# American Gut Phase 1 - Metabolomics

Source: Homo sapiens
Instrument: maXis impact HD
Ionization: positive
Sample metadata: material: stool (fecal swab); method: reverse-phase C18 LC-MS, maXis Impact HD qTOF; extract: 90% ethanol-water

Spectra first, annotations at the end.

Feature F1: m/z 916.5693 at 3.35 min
m/z 87.044, h 5, ion C4H7O2+ | m/z 89.059, h 21, ion C4H9O2+ | m/z 90.063, h 1 | m/z 117.088, h 1 | m/z 131.070, h 4 | m/z 133.086, h 29 | m/z 134.087, h 2 | m/z 175.093, h 1 | m/z 177.111, h 14 | m/z 178.115, h 2 | m/z 219.120, h 3 | m/z 221.139, h 6 | m/z 527.194, h 1 | m/z 790.004, h 1 | m/z 899.545, h 8 | m/z 900.549, h 4 | m/z 913.506, h 2 | m/z 916.569, h 100, ion C40H86NO21+ precursor
Feature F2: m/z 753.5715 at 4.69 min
m/z 80.055, h 14 | m/z 87.044, h 19, ion C4H7O2+ | m/z 89.059, h 85, ion C4H9O2+ | m/z 102.068, h 21 | m/z 117.091, h 18, ion C6H13O2+ | m/z 124.080, h 28 | m/z 131.070, h 11 | m/z 133.085, h 100 | m/z 146.093, h 27 | m/z 155.099, h 14 | m/z 166.088, h 8 | m/z 168.107, h 15 | m/z 177.112, h 59 | m/z 190.118, h 12 | m/z 199.126, h 20 | m/z 221.138, h 29 | m/z 243.151, h 15 | m/z 265.165, h 15
Feature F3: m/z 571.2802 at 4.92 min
m/z 80.054, h 5 | m/z 87.042, h 3 | m/z 89.060, h 20 | m/z 102.068, h 8 | m/z 124.079, h 8 | m/z 133.085, h 16 | m/z 135.045, h 3 | m/z 146.094, h 7 | m/z 155.098, h 5 | m/z 171.044, h 3 | m/z 177.112, h 13 | m/z 199.126, h 4 | m/z 201.054, h 35, ion C12H9O3+ | m/z 202.058, h 4 | m/z 221.137, h 5 | m/z 243.149, h 3 | m/z 286.143, h 100, ion C17H20NO3+ | m/z 287.146, h 20
Feature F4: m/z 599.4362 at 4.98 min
m/z 80.055, h 16 | m/z 87.044, h 11, ion C4H7O2+ | m/z 89.058, h 62 | m/z 102.067, h 29 | m/z 117.090, h 20, ion C6H13O2+ | m/z 124.081, h 36 | m/z 133.085, h 100 | m/z 134.087, h 9 | m/z 144.075, h 11 | m/z 146.093, h 35 | m/z 155.098, h 17 | m/z 168.107, h 19 | m/z 177.111, h 61 | m/z 188.101, h 11 | m/z 190.121, h 13 | m/z 199.126, h 24 | m/z 221.138, h 28 | m/z 243.150, h 10
Feature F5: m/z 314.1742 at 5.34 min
m/z 86.097, h 9, ion C5H12N+ | m/z 91.054, h 5, ion C7H7+ | m/z 105.071, h 4 | m/z 112.075, h 28, ion C6H10NO+ | m/z 131.048, h 62, ion C9H7O+ | m/z 132.048, h 5 | m/z 135.045, h 7 | m/z 138.090, h 9, ion C8H12NO+ | m/z 141.066, h 7 | m/z 161.059, h 35, ion C10H9O2+ | m/z 169.064, h 12, ion C12H9O+ | m/z 171.078, h 5 | m/z 187.075, h 6, ion C12H11O2+ | m/z 199.074, h 5, ion C13H11O2+ | m/z 201.092, h 7 | m/z 227.071, h 15 | m/z 312.159, h 8 | m/z 314.175, h 100, ion C19H24NO3+ precursor
Feature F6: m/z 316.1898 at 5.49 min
m/z 86.095, h 12 | m/z 87.100, h 5 | m/z 91.055, h 4 | m/z 112.078, h 5 | m/z 118.077, h 4 | m/z 135.044, h 93, ion C8H7O2+ | m/z 136.049, h 11 | m/z 168.137, h 7, ion C10H18NO+ | m/z 173.113, h 4 | m/z 177.118, h 8 | m/z 194.157, h 6 | m/z 255.134, h 4 | m/z 256.266, h 5 | m/z 269.147, h 4 | m/z 279.244, h 5 | m/z 305.702, h 4 | m/z 314.163, h 13 | m/z 316.191, h 100, ion C19H26NO3+ precursor
Feature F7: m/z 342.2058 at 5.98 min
m/z 86.097, h 20, ion C5H12N+ | m/z 91.055, h 4 | m/z 98.096, h 6, ion C6H12N+ | m/z 106.046, h 4 | m/z 112.073, h 20 | m/z 124.110, h 5 | m/z 135.043, h 61, ion C8H7O2+ | m/z 138.095, h 6 | m/z 152.106, h 5, ion C9H14NO+ | m/z 161.057, h 8 | m/z 164.108, h 4 | m/z 171.117, h 4 | m/z 185.025, h 5 | m/z 199.106, h 5 | m/z 207.206, h 5 | m/z 229.122, h 28, ion C15H17O2+ | m/z 279.118, h 4 | m/z 342.203, h 100, ion C21H28NO3+ precursor
Feature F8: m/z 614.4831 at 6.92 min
m/z 85.101, h 5, ion C6H13+ | m/z 87.042, h 2 | m/z 89.059, h 25, ion C4H9O2+ | m/z 113.132, h 3, ion C8H17+ | m/z 133.085, h 12 | m/z 177.113, h 9 | m/z 183.209, h 3, ion C13H27+ | m/z 221.141, h 2 | m/z 265.167, h 3, ion C15H23NO3+• | m/z 271.261, h 2, ion C17H35O2+ | m/z 315.284, h 3 | m/z 415.259, h 3 | m/z 597.458, h 24 | m/z 598.461, h 10 | m/z 611.369, h 3 | m/z 611.420, h 2 | m/z 612.439, h 2 | m/z 614.484, h 100, ion C31H68NO10+ precursor
Feature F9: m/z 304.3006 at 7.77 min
m/z 80.049, h 14, ion C5H6N+ | m/z 81.052, h 1 | m/z 114.090, h 1 | m/z 150.021, h 1 | m/z 152.186, h 1 | m/z 197.247, h 1 | m/z 302.283, h 1 | m/z 304.300, h 100, ion C21H38N+ precursor
Feature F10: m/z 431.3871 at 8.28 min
m/z 137.095, h 10, ion C9H13O+ | m/z 137.133, h 5 | m/z 139.074, h 8, ion C8H11O2+ | m/z 143.082, h 7 | m/z 145.100, h 10, ion C11H13+ | m/z 151.071, h 9 | m/z 163.109, h 6 | m/z 165.090, h 100, ion C10H13O2+ | m/z 166.095, h 14 | m/z 193.125, h 7 | m/z 217.005, h 5 | m/z 228.997, h 6 | m/z 281.143, h 5 | m/z 311.292, h 20, ion C20H39O2+ | m/z 429.287, h 6 | m/z 429.327, h 8 | m/z 429.375, h 47 | m/z 431.389, h 19, ion C29H51O2+ precursor
Feature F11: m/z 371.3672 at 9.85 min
m/z 81.070, h 26, ion C6H9+ | m/z 95.085, h 21, ion C7H11+ | m/z 109.101, h 22, ion C8H13+ | m/z 121.097, h 15 | m/z 123.116, h 31, ion C9H15+ | m/z 135.117, h 16, ion C10H15+ | m/z 137.132, h 12, ion C10H17+ | m/z 149.133, h 23, ion C11H17+ | m/z 151.146, h 31, ion C11H19+ | m/z 163.146, h 18 | m/z 164.150, h 13 | m/z 165.167, h 19 | m/z 191.180, h 12 | m/z 207.213, h 12 | m/z 261.259, h 14 | m/z 275.271, h 13, ion C20H35+ | m/z 369.351, h 12 | m/z 371.367, h 100, ion C27H47+ precursor

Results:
F1 (916.5693): Ion formula C40H86NO21+; adduct and structure open. Class: Organooxygen compounds.
F2 (753.5715): Ion formula C40H81O12+; adduct and structure open.
Possible structures for C40H82O13 [M+H-H2O]+ (probability): CCCCCCCCCCCCCCCCOCCOCCOCCOCCOCCOCCOCCOCCOCCOCCOCCOCCO 18%; not listed 82%
F3 (571.2802): Ion formula C34H39N2O6+; adduct and structure open. Class: Benzodioxoles. (p = 1.00)
F4 (599.4362): Likely formula C30H62O11 ([M+H]+, ion C30H63O11+). (p = 0.90)
F5 (314.1742): Ion formula C19H24NO3+; adduct and structure open. Class: Benzodioxoles. (p = 1.00)
F6 (316.1898): Ion formula C19H26NO3+; adduct and structure open.
F7 (342.2058): Ion formula C21H28NO3+; adduct and structure open. Class: Benzodioxoles.
F8 (614.4831): Ion formula C31H68NO10+; adduct and structure open. Class: Organooxygen compounds. (p = 0.98)
F9 (304.3006): Ion formula C21H38N+; adduct and structure open. Class: Pyridines and derivatives.
F10 (431.3871): Ion formula C29H51O2+; adduct and structure open. (p = 0.98)
F11 (371.3672): Ion formula C27H47+; adduct and structure open.
